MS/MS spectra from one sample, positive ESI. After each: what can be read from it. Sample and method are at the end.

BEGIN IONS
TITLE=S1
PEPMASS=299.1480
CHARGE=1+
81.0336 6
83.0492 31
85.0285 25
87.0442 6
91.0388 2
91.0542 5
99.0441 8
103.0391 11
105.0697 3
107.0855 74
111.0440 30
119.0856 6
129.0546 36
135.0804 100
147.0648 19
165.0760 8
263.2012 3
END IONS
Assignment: Ion C15H23O6+, likely [M+H]+ of C15H22O6; structure open. Estimated probability 0.98. It comes off at 4.6 min.
Candidates for C15H22O6 [M+H]+, with the chance of each: Cc1ccc(C2OCC(O)C(C(O)C(O)CO)O2)cc1C (11%); Cc1ccc(C2OC(CO)C(O)C(C(O)CO)O2)cc1C (8%); Cc1ccc(C2OCC(O)C(C(O)C(O)CO)O2)c(C)c1 (6%); other (75%)
Peak formulas, by exact mass: 81.0336 C5H5O+; 83.0492 C5H7O+; 85.0285 C4H5O2+; 87.0442 C4H7O2+; 91.0542 C7H7+; 99.0441 C5H7O2+; 103.0391 C4H7O3+; 107.0855 C8H11+; 111.0440 C6H7O2+; 119.0856 C9H11+; 129.0546 C6H9O3+; 135.0804 C9H11O+; 147.0648 C6H11O4+; 165.0760 C6H13O5+

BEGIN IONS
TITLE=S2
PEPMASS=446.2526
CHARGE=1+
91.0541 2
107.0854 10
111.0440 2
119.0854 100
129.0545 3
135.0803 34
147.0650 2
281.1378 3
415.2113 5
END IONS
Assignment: Ion C25H36NO6+, likely [M+NH4]+ of C25H32O6; structure open. Estimated probability 0.90. It comes off at 4.5 min.
Candidates for C25H32O6 [M+NH4]+, with the chance of each: Cc1ccc(C2OC(C(O)CO)C3OC(c4ccc(C)c(C)c4)OC(C)C3O2)cc1C (13%); Cc1ccc(C2OC3COC(c4ccc(C(C)C)cc4)OC3C(C(O)CO)O2)cc1C (9%); Cc1ccc(C2OCC3OC(c4ccc(C(C)C)cc4)OC(C(O)CO)C3O2)cc1C (5%); other (73%)
Peak formulas, by exact mass: 107.0854 C8H11+; 119.0854 C9H11+; 135.0803 C9H11O+; 415.2113 C24H31O6+ (CH5N lost)

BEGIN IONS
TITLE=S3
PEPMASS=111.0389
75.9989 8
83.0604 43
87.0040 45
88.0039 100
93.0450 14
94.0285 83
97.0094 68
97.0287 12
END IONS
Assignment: Not annotated. It comes off at 4.7 min.

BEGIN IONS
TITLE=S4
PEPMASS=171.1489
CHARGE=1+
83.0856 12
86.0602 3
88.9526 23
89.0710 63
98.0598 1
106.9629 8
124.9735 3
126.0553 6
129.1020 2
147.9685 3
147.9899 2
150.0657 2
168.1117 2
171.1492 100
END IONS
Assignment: Ion C9H19N2O+, likely [M+H]+ of C9H18N2O; structure open. Estimated probability 0.95. It comes off at 5.0 min.
Candidates for C9H18N2O [M+H]+, with the chance of each: 2-amino-N-cyclohexylpropanamide, CC(N)C(=O)NC1CCCCC1 (14%); 1-Cyclohexyl-3-ethylurea, CCNC(=O)NC1CCCCC1 (6%); other (80%)
Peak formulas, by exact mass: 83.0856 C6H11+ (C3H8N2O lost); 86.0602 C4H8NO+ (C5H11N lost); 89.0710 C3H9N2O+ (C6H10 lost); 171.1492 precursor

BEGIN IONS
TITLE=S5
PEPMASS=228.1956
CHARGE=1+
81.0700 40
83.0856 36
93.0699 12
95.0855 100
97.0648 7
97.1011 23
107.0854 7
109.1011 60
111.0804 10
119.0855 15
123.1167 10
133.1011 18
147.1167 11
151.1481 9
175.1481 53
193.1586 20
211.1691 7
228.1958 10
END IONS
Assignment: Composition C13H26NO2+; not identified further. Estimated probability 1.00. It comes off at 3.7 min.
Peak formulas, by exact mass: 81.0700 C6H9+; 83.0856 C6H11+; 93.0699 C7H9+; 95.0855 C7H11+; 97.0648 C6H9O+; 97.1011 C7H13+; 107.0854 C8H11+; 109.1011 C8H13+; 111.0804 C7H11O+; 119.0855 C9H11+; 123.1167 C9H15+; 133.1011 C10H13+ (C3H13NO2 lost); 147.1167 C11H15+ (C2H11NO2 lost); 151.1481 C11H19+ (C2H7NO2 lost); 175.1481 C13H19+ (2 H2O + NH3 lost); 193.1586 C13H21O+ (H2O + NH3 lost); 211.1691 C13H23O2+ (NH3 lost); 228.1958 precursor

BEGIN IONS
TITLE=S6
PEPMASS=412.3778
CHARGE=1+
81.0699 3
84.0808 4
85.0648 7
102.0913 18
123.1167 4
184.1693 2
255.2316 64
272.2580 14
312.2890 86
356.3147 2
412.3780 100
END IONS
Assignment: Ion C25H50NO3+, likely [M+H]+ of C25H49NO3; structure open. Class: Fatty Acyls. Estimated probability 0.90. It comes off at 5.1 min.
Candidates for C25H49NO3 [M+H]+, with the chance of each: CCCCCCCCCCCCCC(=O)OCCN1C(C)(C)CC(O)CC1(C)C (in silico) (18%); other (82%)
Peak formulas, by exact mass: 84.0808 C5H10N+; 85.0648 C5H9O+; 102.0913 C5H12NO+; 123.1167 C9H15+; 255.2316 C16H31O2+; 272.2580 C16H34NO2+; 312.2890 C19H38NO2+; 412.3780 precursor

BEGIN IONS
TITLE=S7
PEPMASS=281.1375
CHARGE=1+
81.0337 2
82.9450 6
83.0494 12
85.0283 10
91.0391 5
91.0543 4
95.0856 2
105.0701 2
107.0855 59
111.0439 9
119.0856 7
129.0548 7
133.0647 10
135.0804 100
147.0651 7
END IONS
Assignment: Composition C15H21O5+; not identified further. Estimated probability 0.99. It comes off at 4.5 min.
Candidates for C15H22O6 [M+H-H2O]+, with the chance of each: Cc1ccc(C2OC(CO)C(O)C(C(O)CO)O2)cc1C (9%); Cc1ccc(C2OCC(O)C(C(O)C(O)CO)O2)c(C)c1 (5%); other (86%)
Peak formulas, by exact mass: 83.0494 C5H7O+; 85.0283 C4H5O2+; 91.0391 C3H7O3+; 107.0855 C8H11+; 111.0439 C6H7O2+; 119.0856 C9H11+; 129.0548 C6H9O3+; 133.0647 C9H9O+; 135.0804 C9H11O+; 147.0651 C6H11O4+

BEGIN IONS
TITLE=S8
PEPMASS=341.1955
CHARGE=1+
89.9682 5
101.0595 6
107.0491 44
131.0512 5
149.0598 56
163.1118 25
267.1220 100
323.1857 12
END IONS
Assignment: Composition C18H29O6+; not identified further. Class: Benzene and substituted derivatives. Estimated probability 1.00. It comes off at 4.3 min.
Peak formulas, by exact mass: 101.0595 C5H9O2+; 107.0491 C7H7O+; 149.0598 C9H9O2+; 163.1118 C11H15O+; 267.1220 C14H19O5+ (C4H10O lost); 323.1857 C18H27O5+ (H2O lost)

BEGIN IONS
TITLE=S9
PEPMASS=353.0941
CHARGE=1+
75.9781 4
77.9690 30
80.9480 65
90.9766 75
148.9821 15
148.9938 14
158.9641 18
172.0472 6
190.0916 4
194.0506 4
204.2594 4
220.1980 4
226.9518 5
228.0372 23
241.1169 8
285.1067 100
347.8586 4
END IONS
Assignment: Not annotated. It comes off at 4.3 min.

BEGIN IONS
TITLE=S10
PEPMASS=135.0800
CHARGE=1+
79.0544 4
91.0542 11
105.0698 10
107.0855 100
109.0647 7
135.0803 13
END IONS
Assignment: Composition C9H11O+; not identified further. Estimated probability 1.00. It comes off at 4.6 min.
Peak formulas, by exact mass: 91.0542 C7H7+ (C2H4O lost); 105.0698 C8H9+ (CH2O lost); 107.0855 C8H11+ (CO lost); 109.0647 C7H9O+ (C2H2 lost); 135.0803 precursor

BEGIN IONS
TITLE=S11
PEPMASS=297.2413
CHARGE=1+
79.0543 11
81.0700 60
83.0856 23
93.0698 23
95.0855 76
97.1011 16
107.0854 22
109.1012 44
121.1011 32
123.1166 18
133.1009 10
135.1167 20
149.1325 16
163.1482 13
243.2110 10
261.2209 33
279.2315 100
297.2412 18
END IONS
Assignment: Composition C18H33O3+; not identified further. Estimated probability 1.00. It comes off at 4.5 min.
Peak formulas, by exact mass: 79.0543 C6H7+; 81.0700 C6H9+; 83.0856 C6H11+; 93.0698 C7H9+; 95.0855 C7H11+; 97.1011 C7H13+; 107.0854 C8H11+; 109.1012 C8H13+; 121.1011 C9H13+; 123.1166 C9H15+; 133.1009 C10H13+; 135.1167 C10H15+; 149.1325 C11H17+; 163.1482 C12H19+; 243.2110 C18H27+ (3 H2O lost); 261.2209 C18H29O+ (2 H2O lost); 279.2315 C18H31O2+ (H2O lost); 297.2412 precursor

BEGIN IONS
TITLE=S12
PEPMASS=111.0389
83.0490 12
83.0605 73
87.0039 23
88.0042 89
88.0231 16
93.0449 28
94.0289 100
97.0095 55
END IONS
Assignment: Not annotated. It comes off at 4.9 min.

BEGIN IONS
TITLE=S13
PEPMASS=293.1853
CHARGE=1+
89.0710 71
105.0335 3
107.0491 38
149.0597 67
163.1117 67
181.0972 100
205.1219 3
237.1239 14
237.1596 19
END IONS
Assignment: Ion C16H25N2O3+, likely [M+H]+ of C16H24N2O3; structure open. Class: Benzene and substituted derivatives. Estimated probability 0.94. It comes off at 4.2 min.
Candidates for C16H24N2O3 [M+H]+, with the chance of each: CCC(=O)NNC(=O)CCc1ccc(O)c(C(C)(C)C)c1 (in silico) (19%); other (81%)
Peak formulas, by exact mass: 89.0710 C3H9N2O+; 107.0491 C7H7O+; 149.0597 C9H9O2+; 163.1117 C11H15O+; 181.0972 C9H13N2O2+; 237.1239 C12H17N2O3+ (C4H8 lost); 237.1596 C13H21N2O2+ (C3H4O lost)

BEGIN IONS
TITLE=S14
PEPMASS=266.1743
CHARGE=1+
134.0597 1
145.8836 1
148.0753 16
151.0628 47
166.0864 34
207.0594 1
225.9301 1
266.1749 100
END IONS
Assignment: Ion C15H24NO3+, likely [M+H]+ of C15H23NO3; structure open. Class: Benzene and substituted derivatives. Estimated probability 1.00. It comes off at 5.0 min.
Candidates for C15H23NO3 [M+H]+, with the chance of each: 2-butoxyethyl 4-(dimethylamino)benzoate, CCCCOCCOC(=O)c1ccc(N(C)C)cc1 (46%); 6-hydroxyhexyl 4-(dimethylamino)benzoate, CN(C)c1ccc(C(=O)OCCCCCCO)cc1 (23%); other (31%)
Peak formulas, by exact mass: 148.0753 C9H10NO+; 151.0628 C8H9NO2+•; 166.0864 C9H12NO2+; 266.1749 precursor

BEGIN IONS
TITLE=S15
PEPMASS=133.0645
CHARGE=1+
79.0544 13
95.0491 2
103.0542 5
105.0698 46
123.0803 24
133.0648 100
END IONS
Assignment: Composition C9H9O+; not identified further. Class: Benzene and substituted derivatives. Estimated probability 1.00. It comes off at 5.1 min.
Peak formulas, by exact mass: 79.0544 C6H7+ (C3H2O lost); 95.0491 C6H7O+ (C3H2 lost); 103.0542 C8H7+ (CH2O lost); 105.0698 C8H9+ (CO lost); 133.0648 precursor

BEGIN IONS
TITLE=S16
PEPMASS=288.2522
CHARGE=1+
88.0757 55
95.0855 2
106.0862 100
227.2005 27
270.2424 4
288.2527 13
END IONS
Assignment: [M+H]+ of C16H33NO3: Lauryl diethanolamide, CCCCCCCCCCCC(=O)N(CCO)CCO, or an isomer much like it. Class: Fatty Acyls. Estimated probability 0.99. It comes off at 4.5 min.
Candidates for C16H33NO3 [M+H]+, with the chance of each: Lauryl diethanolamide, CCCCCCCCCCCC(=O)N(CCO)CCO (16%); other (84%)
Peak formulas, by exact mass: 88.0757 C4H10NO+; 106.0862 C4H12NO2+; 227.2005 C14H27O2+ (C2H7NO lost); 270.2424 C16H32NO2+ (H2O lost); 288.2527 precursor

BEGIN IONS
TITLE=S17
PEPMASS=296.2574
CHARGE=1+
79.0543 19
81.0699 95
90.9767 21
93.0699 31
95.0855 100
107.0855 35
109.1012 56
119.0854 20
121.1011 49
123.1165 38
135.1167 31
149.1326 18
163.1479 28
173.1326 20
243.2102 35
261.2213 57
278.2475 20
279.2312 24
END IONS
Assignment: Composition C18H34NO2+; not identified further. Estimated probability 1.00. It comes off at 5.0 min.
Peak formulas, by exact mass: 79.0543 C6H7+; 81.0699 C6H9+; 93.0699 C7H9+; 95.0855 C7H11+; 107.0855 C8H11+; 109.1012 C8H13+; 119.0854 C9H11+; 121.1011 C9H13+; 123.1165 C9H15+; 135.1167 C10H15+; 149.1326 C11H17+; 163.1479 C12H19+; 243.2102 C18H27+ (2 H2O + NH3 lost); 261.2213 C18H29O+ (H2O + NH3 lost); 278.2475 C18H32NO+ (H2O lost); 279.2312 C18H31O2+ (NH3 lost)

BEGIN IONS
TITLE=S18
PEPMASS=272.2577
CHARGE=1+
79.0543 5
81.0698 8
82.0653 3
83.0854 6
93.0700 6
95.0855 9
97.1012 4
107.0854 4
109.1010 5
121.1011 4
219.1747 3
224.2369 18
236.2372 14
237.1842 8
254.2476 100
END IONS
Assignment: Ion C16H34NO2+, likely [M+H]+ of C16H33NO2; structure open. Estimated probability 0.99. It comes off at 4.2 min.
Peak formulas, by exact mass: 79.0543 C6H7+; 81.0698 C6H9+; 83.0854 C6H11+; 93.0700 C7H9+; 95.0855 C7H11+; 107.0854 C8H11+; 109.1010 C8H13+; 224.2369 C15H30N+ (CH4O2 lost); 236.2372 C16H30N+ (2 H2O lost); 254.2476 C16H32NO+ (H2O lost)

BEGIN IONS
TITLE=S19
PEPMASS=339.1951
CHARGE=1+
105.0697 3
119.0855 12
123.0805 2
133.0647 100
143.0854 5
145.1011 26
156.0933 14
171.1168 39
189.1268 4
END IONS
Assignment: Composition C22H27O3+; not identified further. Class: Benzene and substituted derivatives. Estimated probability 1.00. It comes off at 4.6 min.
Peak formulas, by exact mass: 119.0855 C9H11+; 133.0647 C9H9O+; 143.0854 C11H11+; 145.1011 C11H13+; 156.0933 C12H12+•; 171.1168 C13H15+; 189.1268 C13H17O+

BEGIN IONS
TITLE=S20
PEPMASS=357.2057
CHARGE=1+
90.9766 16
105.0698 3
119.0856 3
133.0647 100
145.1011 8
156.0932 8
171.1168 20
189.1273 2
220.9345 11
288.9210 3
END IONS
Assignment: Composition C22H29O4+; not identified further. Class: Benzene and substituted derivatives. Estimated probability 0.98. It comes off at 4.6 min.
Peak formulas, by exact mass: 133.0647 C9H9O+; 145.1011 C11H13+; 171.1168 C13H15+

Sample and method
Sample origin: Homo sapiens
Instrument: Q Exactive
Clinical group: no disease reported
Extract: methanol-water (1:1)
Method: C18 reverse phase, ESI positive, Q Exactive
Material: tooth powder
Study: phase2 1000 teeth
